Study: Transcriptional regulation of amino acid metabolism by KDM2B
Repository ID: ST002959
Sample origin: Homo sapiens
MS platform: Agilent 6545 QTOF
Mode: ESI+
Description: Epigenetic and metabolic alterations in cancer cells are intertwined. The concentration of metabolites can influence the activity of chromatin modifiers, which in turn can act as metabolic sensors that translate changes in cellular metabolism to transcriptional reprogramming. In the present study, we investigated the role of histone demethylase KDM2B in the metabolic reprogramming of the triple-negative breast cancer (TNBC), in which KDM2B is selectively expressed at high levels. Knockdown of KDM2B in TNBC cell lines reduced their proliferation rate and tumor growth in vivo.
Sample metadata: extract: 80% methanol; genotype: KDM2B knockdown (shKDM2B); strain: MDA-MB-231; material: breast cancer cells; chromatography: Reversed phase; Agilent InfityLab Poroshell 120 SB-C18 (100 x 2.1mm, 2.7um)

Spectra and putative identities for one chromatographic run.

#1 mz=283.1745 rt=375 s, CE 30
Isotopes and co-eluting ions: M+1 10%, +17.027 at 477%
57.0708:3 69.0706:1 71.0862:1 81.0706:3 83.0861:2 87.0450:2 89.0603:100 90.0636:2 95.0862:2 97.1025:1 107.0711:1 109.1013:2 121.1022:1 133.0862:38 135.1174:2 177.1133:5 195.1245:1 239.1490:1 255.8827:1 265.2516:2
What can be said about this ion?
[M+H]+ of Hexaethylene glycol (C12H26O7); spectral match. OCCOCCOCCOCCOCCOCCO.
Assigned peaks: 239.1490 = C10H23O6+ (loss of C2H4O); 177.1133 = C8H17O4+ (*CCOCCOCCOCCO); 133.0862 = C6H13O3+ (*CCOCCOCCO); 89.0603 = C4H9O2+ (*CCOCCO); 87.0450 = C4H7O2+

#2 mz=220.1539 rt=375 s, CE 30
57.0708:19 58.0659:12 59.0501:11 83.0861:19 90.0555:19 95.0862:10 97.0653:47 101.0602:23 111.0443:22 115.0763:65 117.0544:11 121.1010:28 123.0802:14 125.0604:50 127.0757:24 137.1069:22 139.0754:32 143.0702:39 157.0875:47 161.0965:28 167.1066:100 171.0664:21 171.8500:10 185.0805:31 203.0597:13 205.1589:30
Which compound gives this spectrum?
C10H22NO4+; most likely C10H18O4 as [M+NH4]+. No structure assigned. (p = 0.96).
Assigned peaks: 167.1066 = C10H15O2+ (loss of 2 H2O + NH3); 157.0875 = C8H13O3+ (loss of C2H9NO); 143.0702 = C7H11O3+ (loss of C3H11NO); 139.0754 = C8H11O2+ (loss of C2H11NO2); 127.0757 = C7H11O2+ (loss of C3H11NO2); 125.0604 = C7H9O2+ (loss of C3H13NO2); 123.0802 = C8H11O+ (loss of C2H11NO3); 121.1010 = C9H13+ (loss of CH9NO4); 117.0544 = C5H9O3+; 115.0763 = C6H11O2+; 111.0443 = C6H7O2+; 101.0602 = C5H9O2+; 97.0653 = C6H9O+; 95.0862 = C7H11+; 83.0861 = C6H11+; 59.0501 = C3H7O+; 57.0708 = C4H9+

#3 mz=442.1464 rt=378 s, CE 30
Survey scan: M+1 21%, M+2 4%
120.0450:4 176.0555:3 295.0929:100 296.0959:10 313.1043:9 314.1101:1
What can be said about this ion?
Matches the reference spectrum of folic acid. Formula C19H19N7O6, ion [M+H]+, structure c12nc(CNc3ccc(C(=O)NC(CCC(=O)O)C(=O)O)cc3)cnc1[nH]c(N)nc2=O. Isomers are not excluded.
Assigned peaks: 295.0929 = C13H15N2O6+; 176.0555 = C6H10NO5+ (*C(=O)NC(CCC(=O)O)C(=O)O); 120.0450 = C7H6NO+

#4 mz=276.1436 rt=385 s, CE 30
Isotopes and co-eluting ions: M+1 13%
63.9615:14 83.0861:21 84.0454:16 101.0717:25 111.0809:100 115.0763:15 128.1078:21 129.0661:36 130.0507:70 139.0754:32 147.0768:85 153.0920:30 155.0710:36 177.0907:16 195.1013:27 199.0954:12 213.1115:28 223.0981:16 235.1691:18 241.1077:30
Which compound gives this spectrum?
Ion formula C12H22NO6+; adduct and structure open. (p = 0.93).
Assigned peaks: 241.1077 = C12H17O5+ (loss of H2O + NH3); 223.0981 = C12H15O4+ (loss of 2 H2O + NH3); 177.0907 = C11H13O2+ (loss of CH9NO4); 155.0710 = C8H11O3+; 153.0920 = C9H13O2+; 139.0754 = C8H11O2+; 115.0763 = C6H11O2+; 111.0809 = C7H11O+; 83.0861 = C6H11+

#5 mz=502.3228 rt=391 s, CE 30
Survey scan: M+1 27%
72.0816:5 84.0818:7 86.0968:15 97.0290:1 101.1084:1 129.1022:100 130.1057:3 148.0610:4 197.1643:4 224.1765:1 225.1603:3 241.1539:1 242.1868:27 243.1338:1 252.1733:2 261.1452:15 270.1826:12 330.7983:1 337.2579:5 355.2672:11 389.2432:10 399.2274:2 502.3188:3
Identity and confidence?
C23H44N5O7+; most likely C23H43N5O7 as [M+H]+. No structure assigned. Likely class: Polypeptides. (p = 0.99).
Assigned peaks: 270.1826 = C13H24N3O3+; 261.1452 = C11H21N2O5+; 242.1868 = C12H24N3O2+; 148.0610 = C5H10NO4+; 129.1022 = C6H13N2O+; 86.0968 = C5H12N+; 84.0818 = C5H10N+; 72.0816 = C4H10N+

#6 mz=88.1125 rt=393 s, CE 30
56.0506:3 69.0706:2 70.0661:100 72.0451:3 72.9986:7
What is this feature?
No confident match or formula.

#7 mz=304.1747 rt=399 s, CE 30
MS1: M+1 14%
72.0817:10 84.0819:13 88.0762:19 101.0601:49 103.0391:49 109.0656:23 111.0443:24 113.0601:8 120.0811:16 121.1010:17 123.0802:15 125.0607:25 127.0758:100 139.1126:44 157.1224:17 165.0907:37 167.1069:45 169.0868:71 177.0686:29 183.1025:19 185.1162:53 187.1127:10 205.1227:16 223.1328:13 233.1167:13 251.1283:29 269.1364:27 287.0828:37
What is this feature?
C14H26NO6+; most likely C14H22O6 as [M+NH4]+. No structure assigned. (p = 0.95).
Assigned peaks: 251.1283 = C14H19O4+ (loss of 2 H2O + NH3); 223.1328 = C13H19O3+ (loss of CH7NO3); 205.1227 = C13H17O2+ (loss of CH9NO4); 187.1127 = C13H15O+; 183.1025 = C10H15O3+; 169.0868 = C9H13O3+; 167.1069 = C10H15O2+; 165.0907 = C10H13O2+; 157.1224 = C9H17O2+; 139.1126 = C9H15O+; 127.0758 = C7H11O2+; 125.0607 = C7H9O2+; 123.0802 = C8H11O+; 121.1010 = C9H13+; 113.0601 = C6H9O2+; 111.0443 = C6H7O2+; 109.0656 = C7H9O+; 103.0391 = C4H7O3+; 101.0601 = C5H9O2+

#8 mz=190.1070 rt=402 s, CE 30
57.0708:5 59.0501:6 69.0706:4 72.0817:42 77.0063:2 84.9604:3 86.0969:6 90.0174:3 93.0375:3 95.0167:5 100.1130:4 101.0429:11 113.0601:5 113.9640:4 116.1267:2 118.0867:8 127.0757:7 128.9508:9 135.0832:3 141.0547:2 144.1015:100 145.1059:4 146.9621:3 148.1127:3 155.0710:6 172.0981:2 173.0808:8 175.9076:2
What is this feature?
Ion formula C8H16NO4+; adduct and structure open. (p = 1.00).
Assigned peaks: 173.0808 = C8H13O4+ (loss of NH3); 155.0710 = C8H11O3+ (loss of H2O + NH3); 144.1015 = C7H14NO2+ (loss of CH2O2); 127.0757 = C7H11O2+ (loss of CH5NO2); 118.0867 = C5H12NO2+ (loss of C3H4O2); 113.0601 = C6H9O2+ (loss of C2H7NO2); 100.1130 = C6H14N+ (loss of C2H2O4); 86.0969 = C5H12N+; 72.0817 = C4H10N+; 69.0706 = C5H9+; 59.0501 = C3H7O+; 57.0708 = C4H9+
